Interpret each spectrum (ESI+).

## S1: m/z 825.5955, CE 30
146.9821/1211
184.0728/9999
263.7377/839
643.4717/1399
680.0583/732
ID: Unknown. It comes off at 8.5 min.

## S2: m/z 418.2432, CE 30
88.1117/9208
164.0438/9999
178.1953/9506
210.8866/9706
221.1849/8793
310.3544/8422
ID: Unknown. It comes off at 8.5 min.

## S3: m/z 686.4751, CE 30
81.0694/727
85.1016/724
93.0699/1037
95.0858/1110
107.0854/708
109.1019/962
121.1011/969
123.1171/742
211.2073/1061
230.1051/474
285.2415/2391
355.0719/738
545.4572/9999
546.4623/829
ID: phosphatidylethanolamine; PE 32:3; C37H68NO8P; [M+H]+. Sum composition; the individual chains are not resolved. It comes off at 8.5 min.
Peak assignments: 285.2415: C17H33O3+ | 123.1171: C9H15+ | 121.1011: C9H13+ | 109.1019: C8H13+ | 107.0854: C8H11+ | 95.0858: C7H11+ | 93.0699: C7H9+ | 85.1016: C6H13+ | 81.0694: C6H9+

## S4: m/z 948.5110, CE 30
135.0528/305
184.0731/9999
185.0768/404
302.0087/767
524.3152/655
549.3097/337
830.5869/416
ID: Unknown. It comes off at 8.5 min.

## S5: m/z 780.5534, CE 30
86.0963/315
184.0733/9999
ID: Ion C44H79NO8P+, likely [M+H]+ of C44H78NO8P; structure open. Likely class: Glycerophospholipids. It comes off at 8.7 min.
Peak assignments: 184.0733: C5H15NO4P+

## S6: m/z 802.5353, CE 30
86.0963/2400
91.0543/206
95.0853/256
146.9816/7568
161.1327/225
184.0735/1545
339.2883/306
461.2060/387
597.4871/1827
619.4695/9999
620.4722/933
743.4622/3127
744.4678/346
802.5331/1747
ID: Ion C44H78NNaO8P+, likely [M+Na]+ of C44H78NO8P; structure open. It comes off at 8.7 min.
Peak assignments: 802.5331: precursor | 743.4622: C41H69NaO8P+ (C3H9N lost) | 597.4871: C39H65O4+ | 146.9816: C2H5NaO4P+ | 86.0963: C5H12N+

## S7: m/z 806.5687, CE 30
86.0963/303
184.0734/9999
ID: [M+H]+ of PC 38:6, C46H80NO8P. It comes off at 8.8 min.
Peak assignments: 184.0734: C5H15NO4P+

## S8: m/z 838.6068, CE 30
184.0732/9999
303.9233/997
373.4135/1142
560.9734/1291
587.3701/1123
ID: No confident match or formula. It comes off at 8.8 min.

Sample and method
Species: Caenorhabditis elegans
Instrument: Thermo Orbitrap ID-X Tribrid
Sample metadata: material: whole worms (day 1 adults); time: day 1 adult; method: positive mode lipidomics, C18; medium: NGM plates with OP50, 51 mM NaCl; genotype: wild type; chromatography: Reversed phase; Thermo Accucore Vanquish C18+ UHPLC (100 x 2.1mm, 1.5um)
Title: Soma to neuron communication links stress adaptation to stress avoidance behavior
